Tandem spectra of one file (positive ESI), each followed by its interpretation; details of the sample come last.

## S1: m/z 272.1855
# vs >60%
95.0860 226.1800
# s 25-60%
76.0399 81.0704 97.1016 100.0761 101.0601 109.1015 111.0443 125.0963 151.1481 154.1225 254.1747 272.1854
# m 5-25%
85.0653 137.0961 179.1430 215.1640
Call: Likely formula C14H25NO4 ([M+H]+, ion C14H26NO4+). Estimated probability 0.76. RT = 3.6 min.
Annotated peaks: m/z 76.0399 C2H6NO2+; m/z 81.0704 C6H9+; m/z 85.0653 C5H9O+; m/z 95.0860 C7H11+; m/z 97.1016 C7H13+; m/z 100.0761 C5H10NO+; m/z 101.0601 C5H9O2+; m/z 109.1015 C8H13+; m/z 111.0443 C6H7O2+; m/z 137.0961 C9H13O+; m/z 151.1481 C11H19+; m/z 154.1225 C9H16NO+; m/z 179.1430 C12H19O+ (C2H7NO3 lost); m/z 215.1640 C12H23O3+ (C2H3NO lost); m/z 226.1800 C13H24NO2+ (CH2O2 lost); m/z 254.1747 C14H24NO3+ (H2O lost); m/z 272.1854 C14H26NO4+ (precursor)

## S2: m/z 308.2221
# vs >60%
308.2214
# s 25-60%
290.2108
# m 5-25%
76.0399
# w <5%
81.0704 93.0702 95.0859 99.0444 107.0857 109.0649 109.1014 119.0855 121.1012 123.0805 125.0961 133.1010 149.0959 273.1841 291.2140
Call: The ion is C18H30NO3+. Estimated probability 1.00. RT = 3.5 min.
Annotated peaks: m/z 76.0399 C2H6NO2+; m/z 81.0704 C6H9+; m/z 93.0702 C7H9+; m/z 95.0859 C7H11+; m/z 99.0444 C5H7O2+; m/z 107.0857 C8H11+; m/z 109.0649 C7H9O+; m/z 109.1014 C8H13+; m/z 119.0855 C9H11+; m/z 121.1012 C9H13+; m/z 123.0805 C8H11O+; m/z 149.0959 C10H13O+; m/z 290.2108 C18H28NO2+ (H2O lost); m/z 308.2214 C18H30NO3+ (precursor)

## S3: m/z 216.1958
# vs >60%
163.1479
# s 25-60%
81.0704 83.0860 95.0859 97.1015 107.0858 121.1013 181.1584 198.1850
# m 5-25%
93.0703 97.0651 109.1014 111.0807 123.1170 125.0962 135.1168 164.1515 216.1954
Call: The ion is C12H26NO2+. Estimated probability 1.00. RT = 3.5 min.
Annotated peaks: m/z 81.0704 C6H9+; m/z 83.0860 C6H11+; m/z 93.0703 C7H9+; m/z 95.0859 C7H11+; m/z 97.0651 C6H9O+; m/z 97.1015 C7H13+; m/z 107.0858 C8H11+; m/z 109.1014 C8H13+; m/z 111.0807 C7H11O+; m/z 121.1013 C9H13+ (C3H13NO2 lost); m/z 123.1170 C9H15+ (C3H11NO2 lost); m/z 135.1168 C10H15+ (C2H11NO2 lost); m/z 163.1479 C12H19+ (2 H2O + NH3 lost); m/z 181.1584 C12H21O+ (H2O + NH3 lost); m/z 198.1850 C12H24NO+ (H2O lost); m/z 216.1954 C12H26NO2+ (precursor)

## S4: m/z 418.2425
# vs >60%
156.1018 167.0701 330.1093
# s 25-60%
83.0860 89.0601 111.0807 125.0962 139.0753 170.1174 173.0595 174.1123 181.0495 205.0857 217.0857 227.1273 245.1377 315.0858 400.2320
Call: The ion is C20H36NO8+. Estimated probability 0.94. RT = 3.4 min.
Annotated peaks: m/z 83.0860 C6H11+; m/z 89.0601 C4H9O2+; m/z 111.0807 C7H11O+; m/z 139.0753 C8H11O2+; m/z 156.1018 C8H14NO2+; m/z 167.0701 C9H11O3+; m/z 170.1174 C9H16NO2+; m/z 173.0595 C11H9O2+; m/z 174.1123 C8H16NO3+; m/z 181.0495 C9H9O4+; m/z 205.0857 C12H13O3+; m/z 217.0857 C13H13O3+; m/z 227.1273 C12H19O4+; m/z 400.2320 C20H34NO7+ (H2O lost)

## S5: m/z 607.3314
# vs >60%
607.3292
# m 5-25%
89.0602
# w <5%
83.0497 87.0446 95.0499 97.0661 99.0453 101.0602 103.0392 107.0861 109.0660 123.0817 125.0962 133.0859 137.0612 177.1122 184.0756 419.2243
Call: Likely formula C27H52O13 ([M+Na]+, ion C27H52NaO13+). This ion alone may not settle the call. Estimated probability 0.90. RT = 3.5 min.
Annotated peaks: m/z 83.0497 C5H7O+; m/z 87.0446 C4H7O2+; m/z 89.0602 C4H9O2+; m/z 95.0499 C6H7O+; m/z 101.0602 C5H9O2+; m/z 103.0392 C4H7O3+; m/z 107.0861 C8H11+; m/z 177.1122 C8H17O4+; m/z 419.2243 C18H36NaO9+; m/z 607.3292 C27H52NaO13+ (precursor)

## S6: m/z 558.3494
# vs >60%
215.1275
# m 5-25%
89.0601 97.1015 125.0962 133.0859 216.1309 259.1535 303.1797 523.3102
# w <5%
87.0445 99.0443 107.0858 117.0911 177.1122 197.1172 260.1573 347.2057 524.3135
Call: Likely formula C25H48O12 ([M+NH4]+, ion C25H52NO12+). Estimated probability 0.92. RT = 3.5 min.
Possible structures for C25H48O12 [M+NH4]+ (probability): 0.09 O=C(O)CCCCCCCC(=O)OCCOCCOCCOCCOCCOCCOCCOCCO (in silico); 0.04 O=C(CCCCCCCC(=O)OCCOCCOCCOCCO)OCCOCCOCCOCCO (in silico); 0.87 something else
Annotated peaks: m/z 87.0445 C4H7O2+; m/z 89.0601 C4H9O2+; m/z 97.1015 C7H13+; m/z 215.1275 C11H19O4+; m/z 259.1535 C13H23O5+; m/z 303.1797 C15H27O6+; m/z 523.3102 C25H47O11+ (H2O + NH3 lost)

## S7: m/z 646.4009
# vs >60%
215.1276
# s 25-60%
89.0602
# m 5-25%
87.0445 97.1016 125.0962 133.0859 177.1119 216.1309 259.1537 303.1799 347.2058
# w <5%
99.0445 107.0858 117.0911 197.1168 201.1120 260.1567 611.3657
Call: Likely formula C29H56O14 ([M+NH4]+, ion C29H60NO14+). Estimated probability 0.97. RT = 3.5 min.
Possible structures for C29H56O14 [M+NH4]+ (probability): 0.16 O=C(O)CCCCCCCC(=O)OCCOCCOCCOCCOCCOCCOCCOCCOCCOCCO (in silico); 0.84 something else
Annotated peaks: m/z 87.0445 C4H7O2+; m/z 89.0602 C4H9O2+; m/z 97.1016 C7H13+; m/z 99.0445 C5H7O2+; m/z 177.1119 C8H17O4+; m/z 215.1276 C11H19O4+; m/z 259.1537 C13H23O5+; m/z 303.1799 C15H27O6+; m/z 347.2058 C17H31O7+

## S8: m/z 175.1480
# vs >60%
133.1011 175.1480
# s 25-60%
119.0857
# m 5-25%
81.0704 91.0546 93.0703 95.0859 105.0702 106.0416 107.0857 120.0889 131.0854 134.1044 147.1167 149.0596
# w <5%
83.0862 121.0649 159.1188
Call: The ion is C13H19+. Estimated probability 1.00. RT = 3.6 min.
Possible structures for C13H20O [M+H-H2O]+ (probability): 0.12 2,5,5-trimethyl-1,3,6,7-tetrahydronaphthalen-2-ol, CC1(O)CC=C2C(=CCCC2(C)C)C1; 0.03 CC1=CC2=CC(O)CC(C)(C)C2CC1 (in silico); 0.85 something else
Annotated peaks: m/z 81.0704 C6H9+ (C7H10 lost); m/z 83.0862 C6H11+ (C7H8 lost); m/z 91.0546 C7H7+ (C6H12 lost); m/z 93.0703 C7H9+ (C6H10 lost); m/z 95.0859 C7H11+ (C6H8 lost); m/z 105.0702 C8H9+ (C5H10 lost); m/z 107.0857 C8H11+ (C5H8 lost); m/z 119.0857 C9H11+ (C4H8 lost); m/z 131.0854 C10H11+ (C3H8 lost); m/z 147.1167 C11H15+ (C2H4 lost); m/z 175.1480 C13H19+ (precursor)

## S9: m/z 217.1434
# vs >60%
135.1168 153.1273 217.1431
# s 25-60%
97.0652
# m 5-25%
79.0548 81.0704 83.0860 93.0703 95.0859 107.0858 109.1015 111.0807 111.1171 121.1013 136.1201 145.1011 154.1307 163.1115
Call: The ion is C11H21O4+. Likely class: Fatty Acyls. Estimated probability 1.00. RT = 3.6 min.
Annotated peaks: m/z 79.0548 C6H7+; m/z 81.0704 C6H9+; m/z 83.0860 C6H11+; m/z 93.0703 C7H9+; m/z 95.0859 C7H11+; m/z 97.0652 C6H9O+; m/z 107.0858 C8H11+; m/z 109.1015 C8H13+; m/z 111.0807 C7H11O+; m/z 111.1171 C8H15+; m/z 121.1013 C9H13+ (C2H8O4 lost); m/z 135.1168 C10H15+ (CH6O4 lost); m/z 145.1011 C11H13+ (H8O4 lost); m/z 153.1273 C10H17O+ (CH2O2 + H2O lost); m/z 163.1115 C11H15O+ (3 H2O lost); m/z 217.1431 C11H21O4+ (precursor)

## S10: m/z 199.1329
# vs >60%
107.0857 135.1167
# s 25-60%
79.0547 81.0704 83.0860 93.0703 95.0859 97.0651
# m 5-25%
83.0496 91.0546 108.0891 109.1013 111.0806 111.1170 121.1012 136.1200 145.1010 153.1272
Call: The ion is C11H19O3+. Estimated probability 1.00. RT = 3.6 min.
Annotated peaks: m/z 79.0547 C6H7+; m/z 81.0704 C6H9+; m/z 83.0496 C5H7O+; m/z 83.0860 C6H11+; m/z 91.0546 C7H7+; m/z 93.0703 C7H9+; m/z 95.0859 C7H11+; m/z 97.0651 C6H9O+; m/z 107.0857 C8H11+ (C3H8O3 lost); m/z 109.1013 C8H13+ (C3H6O3 lost); m/z 111.0806 C7H11O+ (C4H8O2 lost); m/z 111.1170 C8H15+ (C3H4O3 lost); m/z 121.1012 C9H13+ (C2H6O3 lost); m/z 135.1167 C10H15+ (CH2O2 + H2O lost); m/z 145.1010 C11H13+ (3 H2O lost); m/z 153.1272 C10H17O+ (CH2O2 lost)

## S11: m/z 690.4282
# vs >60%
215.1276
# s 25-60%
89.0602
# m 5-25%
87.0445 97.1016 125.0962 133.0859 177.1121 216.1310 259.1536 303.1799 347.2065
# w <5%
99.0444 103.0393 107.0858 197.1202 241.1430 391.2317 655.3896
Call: Likely formula C31H60O15 ([M+NH4]+, ion C31H64NO15+). Estimated probability 0.95. RT = 3.6 min.
Possible structures for C31H60O15 [M+NH4]+ (probability): 0.20 O=C(O)CCCCCCCC(=O)OCCOCCOCCOCCOCCOCCOCCOCCOCCOCCOCCO (in silico); 0.80 something else
Annotated peaks: m/z 87.0445 C4H7O2+; m/z 89.0602 C4H9O2+; m/z 97.1016 C7H13+; m/z 177.1121 C8H17O4+; m/z 215.1276 C11H19O4+; m/z 259.1536 C13H23O5+; m/z 303.1799 C15H27O6+; m/z 347.2065 C17H31O7+

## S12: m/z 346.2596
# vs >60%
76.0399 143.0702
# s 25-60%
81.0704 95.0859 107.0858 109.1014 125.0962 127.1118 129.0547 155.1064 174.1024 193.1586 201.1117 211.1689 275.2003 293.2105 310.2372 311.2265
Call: The ion is C18H36NO5+. Estimated probability 1.00. RT = 3.4 min.
Annotated peaks: m/z 81.0704 C6H9+; m/z 95.0859 C7H11+; m/z 107.0858 C8H11+; m/z 109.1014 C8H13+; m/z 127.1118 C8H15O+; m/z 129.0547 C6H9O3+; m/z 143.0702 C7H11O3+; m/z 155.1064 C9H15O2+; m/z 201.1117 C10H17O4+; m/z 211.1689 C13H23O2+; m/z 275.2003 C18H27O2+ (H9NO3 lost); m/z 293.2105 C18H29O3+ (2 H2O + NH3 lost); m/z 310.2372 C18H32NO3+ (2 H2O lost)

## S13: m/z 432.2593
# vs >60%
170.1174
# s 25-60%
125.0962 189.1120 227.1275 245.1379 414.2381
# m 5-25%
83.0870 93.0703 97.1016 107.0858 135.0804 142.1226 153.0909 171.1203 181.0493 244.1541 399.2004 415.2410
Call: Likely formula C21H37NO8 ([M+H]+, ion C21H38NO8+). Estimated probability 0.91. RT = 3.6 min.
Annotated peaks: m/z 93.0703 C7H9+; m/z 97.1016 C7H13+; m/z 107.0858 C8H11+; m/z 135.0804 C9H11O+; m/z 142.1226 C8H16NO+; m/z 153.0909 C9H13O2+; m/z 170.1174 C9H16NO2+; m/z 181.0493 C9H9O4+; m/z 189.1120 C9H17O4+; m/z 227.1275 C12H19O4+; m/z 244.1541 C12H22NO4+; m/z 245.1379 C12H21O5+

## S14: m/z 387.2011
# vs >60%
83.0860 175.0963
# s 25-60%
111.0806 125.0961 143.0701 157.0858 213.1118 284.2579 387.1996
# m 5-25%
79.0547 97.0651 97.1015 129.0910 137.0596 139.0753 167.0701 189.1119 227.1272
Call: Unknown. RT = 3.5 min

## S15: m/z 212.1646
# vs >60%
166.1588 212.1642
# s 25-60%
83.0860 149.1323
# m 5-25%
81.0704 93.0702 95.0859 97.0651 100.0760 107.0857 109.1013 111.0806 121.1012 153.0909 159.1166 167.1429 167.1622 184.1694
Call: The ion is C12H22NO2+. Estimated probability 1.00. RT = 3.4 min.
Annotated peaks: m/z 81.0704 C6H9+; m/z 83.0860 C6H11+; m/z 93.0702 C7H9+; m/z 95.0859 C7H11+; m/z 97.0651 C6H9O+; m/z 100.0760 C5H10NO+; m/z 107.0857 C8H11+; m/z 109.1013 C8H13+; m/z 111.0806 C7H11O+; m/z 121.1012 C9H13+ (C3H9NO2 lost); m/z 149.1323 C11H17+ (CH5NO2 lost); m/z 153.0909 C9H13O2+ (C3H9N lost); m/z 159.1166 C12H15+ (2 H2O + NH3 lost); m/z 166.1588 C11H20N+ (CH2O2 lost); m/z 167.1429 C11H19O+ (CH3NO lost); m/z 184.1694 C11H22NO+ (CO lost); m/z 212.1642 C12H22NO2+ (precursor)

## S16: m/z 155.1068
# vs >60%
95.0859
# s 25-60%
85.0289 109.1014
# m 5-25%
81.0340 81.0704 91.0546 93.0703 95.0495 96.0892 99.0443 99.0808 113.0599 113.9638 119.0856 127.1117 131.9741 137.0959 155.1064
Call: The ion is C9H15O2+. Estimated probability 1.00. RT = 3.5 min.
Annotated peaks: m/z 81.0340 C5H5O+ (C4H10O lost); m/z 81.0704 C6H9+ (C3H6O2 lost); m/z 85.0289 C4H5O2+ (C5H10 lost); m/z 91.0546 C7H7+ (C2H8O2 lost); m/z 93.0703 C7H9+ (C2H6O2 lost); m/z 95.0495 C6H7O+ (C3H8O lost); m/z 95.0859 C7H11+ (C2H4O2 lost); m/z 99.0443 C5H7O2+ (C4H8 lost); m/z 99.0808 C6H11O+ (C3H4O lost); m/z 109.1014 C8H13+ (CH2O2 lost); m/z 113.0599 C6H9O2+ (C3H6 lost); m/z 119.0856 C9H11+ (2 H2O lost); m/z 127.1117 C8H15O+ (CO lost); m/z 137.0959 C9H13O+ (H2O lost); m/z 155.1064 C9H15O2+ (precursor)

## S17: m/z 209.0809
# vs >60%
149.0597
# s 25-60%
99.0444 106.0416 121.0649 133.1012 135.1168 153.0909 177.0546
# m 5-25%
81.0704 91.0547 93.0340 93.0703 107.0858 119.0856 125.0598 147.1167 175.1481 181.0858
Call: The ion is C11H13O4+. Estimated probability 1.00. RT = 3.6 min.
Annotated peaks: m/z 81.0704 C6H9+; m/z 91.0547 C7H7+; m/z 93.0340 C6H5O+; m/z 93.0703 C7H9+; m/z 99.0444 C5H7O2+; m/z 106.0416 C7H6O+•; m/z 107.0858 C8H11+; m/z 119.0856 C9H11+ (C2H2O4 lost); m/z 121.0649 C8H9O+ (C3H4O3 lost); m/z 125.0598 C7H9O2+ (C4H4O2 lost); m/z 149.0597 C9H9O2+ (C2H4O2 lost); m/z 153.0909 C9H13O2+ (C2O2 lost); m/z 177.0546 C10H9O3+ (CH4O lost); m/z 181.0858 C10H13O3+ (CO lost)

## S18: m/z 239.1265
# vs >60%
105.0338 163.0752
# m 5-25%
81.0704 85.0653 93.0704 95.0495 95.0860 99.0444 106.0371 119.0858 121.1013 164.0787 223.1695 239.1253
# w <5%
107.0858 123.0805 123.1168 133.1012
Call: Likely formula C13H18O4 ([M+H]+, ion C13H19O4+). Likely class: Benzene and substituted derivatives. Estimated probability 0.93. RT = 3.6 min.
Annotated peaks: m/z 81.0704 C6H9+; m/z 85.0653 C5H9O+; m/z 93.0704 C7H9+; m/z 95.0495 C6H7O+; m/z 95.0860 C7H11+; m/z 99.0444 C5H7O2+; m/z 105.0338 C7H5O+; m/z 107.0858 C8H11+; m/z 119.0858 C9H11+; m/z 121.1013 C9H13+; m/z 123.0805 C8H11O+; m/z 123.1168 C9H15+; m/z 163.0752 C10H11O2+ (C3H8O2 lost)

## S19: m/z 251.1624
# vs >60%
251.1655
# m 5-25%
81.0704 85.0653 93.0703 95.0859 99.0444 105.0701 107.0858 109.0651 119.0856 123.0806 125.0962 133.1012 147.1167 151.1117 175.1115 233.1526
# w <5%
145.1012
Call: The ion is C15H23O3+. Estimated probability 1.00. RT = 3.5 min.
Annotated peaks: m/z 81.0704 C6H9+; m/z 85.0653 C5H9O+; m/z 93.0703 C7H9+; m/z 95.0859 C7H11+; m/z 99.0444 C5H7O2+; m/z 105.0701 C8H9+; m/z 107.0858 C8H11+; m/z 109.0651 C7H9O+; m/z 119.0856 C9H11+; m/z 123.0806 C8H11O+; m/z 145.1012 C11H13+; m/z 147.1167 C11H15+; m/z 151.1117 C10H15O+; m/z 175.1115 C12H15O+ (C3H8O2 lost); m/z 251.1655 C15H23O3+ (precursor)

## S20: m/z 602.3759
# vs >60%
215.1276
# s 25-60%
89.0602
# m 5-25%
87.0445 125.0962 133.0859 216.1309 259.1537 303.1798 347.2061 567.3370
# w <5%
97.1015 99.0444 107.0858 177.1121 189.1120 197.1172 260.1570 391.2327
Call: Likely formula C27H52O13 ([M+NH4]+, ion C27H56NO13+). Estimated probability 0.97. RT = 3.5 min.
Possible structures for C27H52O13 [M+NH4]+ (probability): 0.15 O=C(O)CCCCCCCC(=O)OCCOCCOCCOCCOCCOCCOCCOCCOCCO (in silico); 0.07 O=C(CCCCCCCC(=O)OCCOCCOCCOCCOCCO)OCCOCCOCCOCCO (in silico); 0.78 something else
Annotated peaks: m/z 87.0445 C4H7O2+; m/z 89.0602 C4H9O2+; m/z 97.1015 C7H13+; m/z 177.1121 C8H17O4+; m/z 215.1276 C11H19O4+; m/z 259.1537 C13H23O5+; m/z 303.1798 C15H27O6+; m/z 567.3370 C27H51O12+ (H2O + NH3 lost)

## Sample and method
Listed for the study as a whole: Homo sapiens, environmental samples
Mass spectrometer: Orbitrap (Q-Exactive)
Preparation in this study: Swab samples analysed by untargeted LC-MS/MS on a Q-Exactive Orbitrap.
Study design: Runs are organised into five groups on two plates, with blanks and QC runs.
Sample metadata: material: swab
